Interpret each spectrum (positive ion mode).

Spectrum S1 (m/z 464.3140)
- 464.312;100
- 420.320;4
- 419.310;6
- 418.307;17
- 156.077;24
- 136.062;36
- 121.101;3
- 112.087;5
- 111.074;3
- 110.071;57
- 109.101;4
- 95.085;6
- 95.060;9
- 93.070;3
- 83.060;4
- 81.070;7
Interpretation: The ion is C25H42N3O5+. Likely class: Carboxylic acids and derivatives. Elutes at 3.7 min.
Fragment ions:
- 81.070 C6H9+
- 83.060 C4H7N2+
- 93.070 C7H9+
- 95.060 C5H7N2+
- 95.085 C7H11+
- 109.101 C8H13+
- 110.071 C5H8N3+
- 112.087 C5H10N3+
- 156.077 C6H10N3O2+
- 418.307 C24H40N3O3+ loss of CH2O2
- 420.320 C24H42N3O3+ loss of CO2
- 464.312 precursor

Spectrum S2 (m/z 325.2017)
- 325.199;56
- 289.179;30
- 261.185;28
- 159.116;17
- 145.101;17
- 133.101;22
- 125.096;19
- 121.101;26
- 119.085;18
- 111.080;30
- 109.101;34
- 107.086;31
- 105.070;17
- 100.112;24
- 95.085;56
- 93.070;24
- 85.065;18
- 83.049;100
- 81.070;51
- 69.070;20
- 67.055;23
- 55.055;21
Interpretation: The ion is C18H29O5+. Elutes at 3.5 min.
Fragment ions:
- 55.055 C4H7+
- 67.055 C5H7+
- 69.070 C5H9+
- 81.070 C6H9+
- 83.049 C5H7O+
- 85.065 C5H9O+
- 93.070 C7H9+
- 95.085 C7H11+
- 105.070 C8H9+
- 107.086 C8H11+
- 109.101 C8H13+
- 111.080 C7H11O+
- 119.085 C9H11+
- 125.096 C8H13O+
- 133.101 C10H13+ loss of C8H16O5
- 145.101 C11H13+ loss of C7H16O5
- 159.116 C12H15+ loss of C6H14O5
- 261.185 C17H25O2+ loss of CH2O2 + H2O
- 289.179 C18H25O3+ loss of 2 H2O
- 325.199 precursor

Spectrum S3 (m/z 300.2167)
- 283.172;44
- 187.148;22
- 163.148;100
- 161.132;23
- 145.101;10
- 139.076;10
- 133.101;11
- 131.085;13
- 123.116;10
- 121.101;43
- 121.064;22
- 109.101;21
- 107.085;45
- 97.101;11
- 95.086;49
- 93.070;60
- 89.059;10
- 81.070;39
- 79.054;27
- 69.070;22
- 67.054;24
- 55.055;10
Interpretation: Likely formula C16H26O4 ([M+NH4]+, ion C16H30NO4+). Elutes at 4.2 min.
Fragment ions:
- 55.055 C4H7+
- 67.054 C5H7+
- 69.070 C5H9+
- 79.054 C6H7+
- 81.070 C6H9+
- 93.070 C7H9+
- 95.086 C7H11+
- 97.101 C7H13+
- 107.085 C8H11+ loss of C8H19NO4
- 109.101 C8H13+ loss of C8H17NO4
- 121.064 C8H9O+ loss of C8H21NO3
- 123.116 C9H15+ loss of C7H15NO4
- 131.085 C10H11+ loss of C6H19NO4
- 133.101 C10H13+ loss of C6H17NO4
- 139.076 C8H11O2+ loss of C8H19NO2
- 145.101 C11H13+ loss of C5H17NO4
- 161.132 C12H17+ loss of C4H13NO4
- 163.148 C12H19+ loss of C4H11NO4
- 187.148 C14H19+ loss of C2H11NO4

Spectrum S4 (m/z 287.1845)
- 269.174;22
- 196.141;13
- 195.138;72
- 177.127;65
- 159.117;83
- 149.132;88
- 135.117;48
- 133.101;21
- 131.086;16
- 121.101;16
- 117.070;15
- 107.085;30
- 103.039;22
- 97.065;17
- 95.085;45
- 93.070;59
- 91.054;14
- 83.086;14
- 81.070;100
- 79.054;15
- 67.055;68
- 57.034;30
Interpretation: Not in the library, but it fragments like Dodecanedioic acid (O=C(O)CCCCCCCCCCC(=O)O) offset by +56.0262 = +C3H4O. Likely C15H26O5, observed as [M+H]+. The link is tentative. Elutes at 3.7 min.
Fragment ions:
- 57.034 C3H5O+
- 67.055 C5H7+
- 79.054 C6H7+
- 81.070 C6H9+
- 83.086 C6H11+
- 91.054 C7H7+ loss of C8H20O5
- 93.070 C7H9+ loss of C8H18O5
- 95.085 C7H11+ loss of C8H16O5
- 97.065 C6H9O+ loss of C9H18O4
- 107.085 C8H11+ loss of C7H16O5
- 117.070 C9H9+ loss of C6H18O5
- 131.086 C10H11+ loss of C5H16O5
- 133.101 C10H13+ loss of C5H14O5
- 135.117 C10H15+ loss of C5H12O5
- 149.132 C11H17+ loss of C4H10O5
- 159.117 C12H15+ loss of C3H12O5
- 177.127 C12H17O+ loss of C3H10O4
- 195.138 C12H19O2+ loss of C3H8O3
- 269.174 C15H25O4+ loss of H2O

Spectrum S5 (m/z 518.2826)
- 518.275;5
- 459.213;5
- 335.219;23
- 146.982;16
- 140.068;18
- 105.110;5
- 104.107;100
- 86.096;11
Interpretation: The ion is C25H41N3NaO7+. This ion alone may not settle the call. Elutes at 3.2 min.
Fragment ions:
- 86.096 C5H12N+
- 104.107 C5H14NO+
- 140.068 C5H11NNaO2+

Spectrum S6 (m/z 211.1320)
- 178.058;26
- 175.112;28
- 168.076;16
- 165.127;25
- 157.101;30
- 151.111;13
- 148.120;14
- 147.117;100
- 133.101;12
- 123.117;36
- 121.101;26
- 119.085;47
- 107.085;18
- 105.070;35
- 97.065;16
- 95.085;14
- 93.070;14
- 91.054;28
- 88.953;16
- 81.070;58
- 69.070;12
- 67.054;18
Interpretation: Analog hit: FA 12:2;O2 | [M+H]+ | delta -18.0106 | -H2O. Ion formula C12H19O3+. Treat the relationship as a lead only. Elutes at 3.5 min.
Fragment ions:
- 67.054 C5H7+ loss of C7H12O3
- 69.070 C5H9+ loss of C7H10O3
- 81.070 C6H9+ loss of C6H10O3
- 91.054 C7H7+ loss of C5H12O3
- 93.070 C7H9+ loss of C5H10O3
- 95.085 C7H11+ loss of C5H8O3
- 97.065 C6H9O+ loss of C6H10O2
- 105.070 C8H9+ loss of C4H10O3
- 107.085 C8H11+ loss of C4H8O3
- 119.085 C9H11+ loss of C3H8O3
- 123.117 C9H15+ loss of C3H4O3
- 133.101 C10H13+ loss of C2H6O3
- 147.117 C11H15+ loss of CH2O2 + H2O
- 157.101 C12H13+ loss of 3 H2O
- 165.127 C11H17O+ loss of CH2O2
- 175.112 C12H15O+ loss of 2 H2O

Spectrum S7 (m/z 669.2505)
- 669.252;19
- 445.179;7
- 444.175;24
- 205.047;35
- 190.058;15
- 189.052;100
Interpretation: Unknown. Elutes at 3.2 min.

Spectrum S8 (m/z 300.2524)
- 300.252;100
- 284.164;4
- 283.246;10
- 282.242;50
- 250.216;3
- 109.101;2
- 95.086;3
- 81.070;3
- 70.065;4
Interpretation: Likely formula C17H33NO3 ([M+H]+, ion C17H34NO3+). Elutes at 3.4 min.
Fragment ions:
- 70.065 C4H8N+
- 81.070 C6H9+
- 95.086 C7H11+
- 109.101 C8H13+ loss of C9H21NO3
- 250.216 C16H28NO+ loss of CH6O2
- 282.242 C17H32NO2+ loss of H2O
- 300.252 precursor

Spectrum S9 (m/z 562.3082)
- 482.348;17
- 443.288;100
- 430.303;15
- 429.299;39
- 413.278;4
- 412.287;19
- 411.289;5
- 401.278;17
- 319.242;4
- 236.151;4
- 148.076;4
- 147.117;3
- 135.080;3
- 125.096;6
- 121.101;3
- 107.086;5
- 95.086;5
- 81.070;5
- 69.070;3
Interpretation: The ion is C27H48NO9S+. Likely class: Steroids and steroid derivatives. Elutes at 3.8 min.
Fragment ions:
- 81.070 C6H9+
- 95.086 C7H11+
- 107.086 C8H11+
- 125.096 C8H13O+
- 319.242 C24H31+
- 412.287 C23H42NO3S+ loss of C4H6O6
- 443.288 C23H41NO7+•
- 482.348 C27H48NO6+ loss of SO3

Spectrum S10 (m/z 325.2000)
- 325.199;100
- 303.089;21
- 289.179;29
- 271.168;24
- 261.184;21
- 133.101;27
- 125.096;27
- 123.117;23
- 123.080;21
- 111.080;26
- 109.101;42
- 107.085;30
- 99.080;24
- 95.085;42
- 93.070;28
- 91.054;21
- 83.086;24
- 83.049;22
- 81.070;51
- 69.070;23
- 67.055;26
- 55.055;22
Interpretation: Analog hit: FA 18:2;O3 | [M+H-H2O]+ | delta +13.9793 | +O -H2. That gives C18H29O5+. The scaffold is a hypothesis. Elutes at 3.8 min.
Fragment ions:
- 55.055 C4H7+
- 67.055 C5H7+
- 69.070 C5H9+
- 81.070 C6H9+
- 83.049 C5H7O+
- 83.086 C6H11+
- 91.054 C7H7+
- 93.070 C7H9+
- 95.085 C7H11+
- 107.085 C8H11+
- 109.101 C8H13+
- 111.080 C7H11O+
- 123.080 C8H11O+
- 123.117 C9H15+
- 125.096 C8H13O+
- 133.101 C10H13+ loss of C8H16O5
- 271.168 C18H23O2+ loss of 3 H2O
- 289.179 C18H25O3+ loss of 2 H2O
- 325.199 precursor

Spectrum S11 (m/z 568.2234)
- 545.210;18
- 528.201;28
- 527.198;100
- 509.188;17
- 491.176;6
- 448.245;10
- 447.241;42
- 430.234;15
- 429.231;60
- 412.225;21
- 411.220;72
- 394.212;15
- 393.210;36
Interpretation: Unknown. Elutes at 3.7 min.

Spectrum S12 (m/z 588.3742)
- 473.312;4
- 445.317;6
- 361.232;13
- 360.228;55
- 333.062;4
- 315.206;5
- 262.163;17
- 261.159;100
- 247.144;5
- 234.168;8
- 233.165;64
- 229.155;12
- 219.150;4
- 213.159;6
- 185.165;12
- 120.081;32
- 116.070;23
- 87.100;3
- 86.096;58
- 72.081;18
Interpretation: Likely formula C31H49N5O6 ([M+H]+, ion C31H50N5O6+). Elutes at 3.1 min.
Fragment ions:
- 72.081 C4H10N+
- 86.096 C5H12N+
- 116.070 C5H10NO2+
- 120.081 C8H10N+
- 185.165 C10H21N2O+
- 213.159 C11H21N2O2+
- 229.155 C11H21N2O3+
- 233.165 C14H21N2O+
- 247.144 C14H19N2O2+
- 261.159 C15H21N2O2+
- 315.206 C19H27N2O2+
- 360.228 C20H30N3O3+
- 445.317 C25H41N4O3+ loss of C6H9NO3

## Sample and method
Sample origin: Mus musculus
Acquired on: Q Exactive
Sample: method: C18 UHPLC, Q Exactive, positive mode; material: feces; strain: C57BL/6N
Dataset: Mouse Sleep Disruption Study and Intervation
